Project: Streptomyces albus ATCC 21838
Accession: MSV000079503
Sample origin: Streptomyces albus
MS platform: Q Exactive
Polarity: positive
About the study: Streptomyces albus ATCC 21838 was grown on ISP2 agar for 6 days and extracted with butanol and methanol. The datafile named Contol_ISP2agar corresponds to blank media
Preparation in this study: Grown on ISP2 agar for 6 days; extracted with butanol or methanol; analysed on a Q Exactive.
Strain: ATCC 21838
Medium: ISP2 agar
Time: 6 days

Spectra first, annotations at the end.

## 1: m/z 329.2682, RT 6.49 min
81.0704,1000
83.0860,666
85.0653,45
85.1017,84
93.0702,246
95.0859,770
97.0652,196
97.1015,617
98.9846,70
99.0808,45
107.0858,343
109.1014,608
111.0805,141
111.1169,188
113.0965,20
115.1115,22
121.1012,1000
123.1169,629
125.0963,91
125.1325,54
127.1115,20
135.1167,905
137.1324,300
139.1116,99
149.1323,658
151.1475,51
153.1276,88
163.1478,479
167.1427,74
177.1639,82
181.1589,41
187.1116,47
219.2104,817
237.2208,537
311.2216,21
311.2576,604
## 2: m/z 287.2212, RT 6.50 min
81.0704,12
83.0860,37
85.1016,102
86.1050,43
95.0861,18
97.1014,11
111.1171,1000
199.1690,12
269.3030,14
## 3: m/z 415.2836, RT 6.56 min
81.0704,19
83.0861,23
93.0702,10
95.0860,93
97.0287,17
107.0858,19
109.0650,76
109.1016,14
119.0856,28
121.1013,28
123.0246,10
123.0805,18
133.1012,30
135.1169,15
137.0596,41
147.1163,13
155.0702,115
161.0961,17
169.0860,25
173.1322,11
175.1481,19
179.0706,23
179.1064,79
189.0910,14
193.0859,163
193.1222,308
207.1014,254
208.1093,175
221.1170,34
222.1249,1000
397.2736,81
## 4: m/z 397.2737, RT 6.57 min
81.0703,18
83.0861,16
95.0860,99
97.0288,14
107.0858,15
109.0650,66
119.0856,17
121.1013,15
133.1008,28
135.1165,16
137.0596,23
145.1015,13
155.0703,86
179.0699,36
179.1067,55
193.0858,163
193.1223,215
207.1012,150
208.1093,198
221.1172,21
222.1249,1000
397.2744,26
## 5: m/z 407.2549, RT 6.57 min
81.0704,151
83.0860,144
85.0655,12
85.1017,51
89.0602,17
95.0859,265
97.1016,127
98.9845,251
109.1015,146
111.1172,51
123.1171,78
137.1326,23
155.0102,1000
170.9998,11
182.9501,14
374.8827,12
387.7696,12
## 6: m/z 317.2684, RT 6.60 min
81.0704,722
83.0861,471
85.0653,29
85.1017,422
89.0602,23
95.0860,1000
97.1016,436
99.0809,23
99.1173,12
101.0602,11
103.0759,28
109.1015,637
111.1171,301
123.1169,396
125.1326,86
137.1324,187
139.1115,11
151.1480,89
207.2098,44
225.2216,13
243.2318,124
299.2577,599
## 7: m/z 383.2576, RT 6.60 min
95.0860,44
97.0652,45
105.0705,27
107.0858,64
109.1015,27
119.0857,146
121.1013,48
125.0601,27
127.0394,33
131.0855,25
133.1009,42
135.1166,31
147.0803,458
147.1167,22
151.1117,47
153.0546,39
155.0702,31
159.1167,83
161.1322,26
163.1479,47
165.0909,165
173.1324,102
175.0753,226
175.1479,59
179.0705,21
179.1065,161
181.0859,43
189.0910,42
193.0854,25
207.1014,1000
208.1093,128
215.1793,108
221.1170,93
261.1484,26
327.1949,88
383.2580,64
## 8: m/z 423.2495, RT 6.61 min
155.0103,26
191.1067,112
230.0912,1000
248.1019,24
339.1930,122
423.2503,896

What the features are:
1 (329.2682): Likely formula C19H36O4 ([M+H]+, ion C19H37O4+). Likely class: Glycerolipids. Confidence 0.99.
Peaks: 311.2576: C19H35O3+ | 237.2208: C16H29O+ | 219.2104: C16H27+ | 181.1589: C12H21O+ | 177.1639: C13H21+ | 167.1427: C11H19O+ | 163.1478: C12H19+ | 153.1276: C10H17O+ | 151.1475: C11H19+ | 149.1323: C11H17+ | 139.1116: C9H15O+ | 137.1324: C10H17+ | 135.1167: C10H15+ | 125.1325: C9H17+ | 125.0963: C8H13O+ | 123.1169: C9H15+ | 121.1012: C9H13+ | 111.1169: C8H15+ | 111.0805: C7H11O+ | 109.1014: C8H13+ | 107.0858: C8H11+ | 99.0808: C6H11O+ | 97.1015: C7H13+ | 97.0652: C6H9O+ | 95.0859: C7H11+ | 93.0702: C7H9+ | 85.1017: C6H13+ | 85.0653: C5H9O+ | 83.0860: C6H11+ | 81.0704: C6H9+
2 (287.2212): Likely formula C16H30O4 ([M+H]+, ion C16H31O4+).
Peaks: 111.1171: C8H15+ | 85.1016: C6H13+
Structure candidates for C16H30O4 [M+H]+, most likely first: 2,2,4-Trimethyl-1,3-pentadienol diisobutyrate, CC(C)C(=O)OCC(C)(C)C(OC(=O)C(C)C)C(C)C 26% | 2,4,4-trimethylpentane-1,3-diyl bis(2-methylpropanoate), CC(C)C(=O)OCC(C)C(OC(=O)C(C)C)C(C)(C)C 5% | none of these 69%
3 (415.2836): Composition C26H39O4+; not identified further. Likely class: Prenol lipids. Confidence 0.99.
Peaks: 397.2736: C26H37O3+ | 222.1249: C13H18O3+• | 208.1093: C12H16O3+• | 207.1014: C12H15O3+ | 193.1222: C12H17O2+ | 193.0859: C11H13O3+ | 179.1064: C11H15O2+ | 155.0702: C8H11O3+ | 137.0596: C8H9O2+ | 109.0650: C7H9O+ | 95.0860: C7H11+
4 (397.2737): Ion formula probably C26H37O3+. Likely class: Prenol lipids. Confidence 0.64.
Peaks: 397.2744: precursor | 222.1249: C13H18O3+• | 208.1093: C12H16O3+• | 207.1012: C12H15O3+ | 193.1223: C12H17O2+ | 193.0858: C11H13O3+ | 179.1067: C11H15O2+ | 155.0703: C8H11O3+ | 109.0650: C7H9O+ | 95.0860: C7H11+
5 (407.2549): Composition C20H40O6P+; not identified further. Likely class: Glycerophospholipids. Confidence 0.96.
Peaks: 155.0102: C3H8O5P+ | 123.1171: C9H15+ | 111.1172: C8H15+ | 109.1015: C8H13+ | 98.9845: H4O4P+ | 97.1016: C7H13+ | 95.0859: C7H11+ | 85.1017: C6H13+ | 83.0860: C6H11+ | 81.0704: C6H9+
6 (317.2684): Lipid MG 15:0 (C18H36O4, [M+H]+); chains and positions are not fixed. Confidence 0.97.
Peaks: 299.2577: C18H35O3+ | 243.2318: C15H31O2+ | 151.1480: C11H19+ | 137.1324: C10H17+ | 125.1326: C9H17+ | 123.1169: C9H15+ | 111.1171: C8H15+ | 109.1015: C8H13+ | 97.1016: C7H13+ | 95.0860: C7H11+ | 85.1017: C6H13+ | 83.0861: C6H11+ | 81.0704: C6H9+
7 (383.2576): Composition C25H35O3+; not identified further. Likely class: Prenol lipids. Confidence 0.99.
Peaks: 383.2580: precursor | 327.1949: C21H27O3+ | 221.1170: C13H17O3+ | 215.1793: C16H23+ | 208.1093: C12H16O3+• | 207.1014: C12H15O3+ | 189.0910: C12H13O2+ | 181.0859: C10H13O3+ | 179.1065: C11H15O2+ | 175.1479: C13H19+ | 175.0753: C11H11O2+ | 173.1324: C13H17+ | 165.0909: C10H13O2+ | 163.1479: C12H19+ | 159.1167: C12H15+ | 151.1117: C10H15O+ | 147.0803: C10H11O+ | 133.1009: C10H13+ | 121.1013: C9H13+ | 119.0857: C9H11+ | 107.0858: C8H11+ | 97.0652: C6H9O+ | 95.0860: C7H11+
8 (423.2495): Likely formula C25H36O4 ([M+Na]+, ion C25H36NaO4+). Likely class: Prenol lipids. This ion alone may not settle the call. Confidence 0.90.
Peaks: 423.2503: precursor | 339.1930: C20H28NaO3+ | 230.0912: C12H15NaO3+• | 191.1067: C12H15O2+
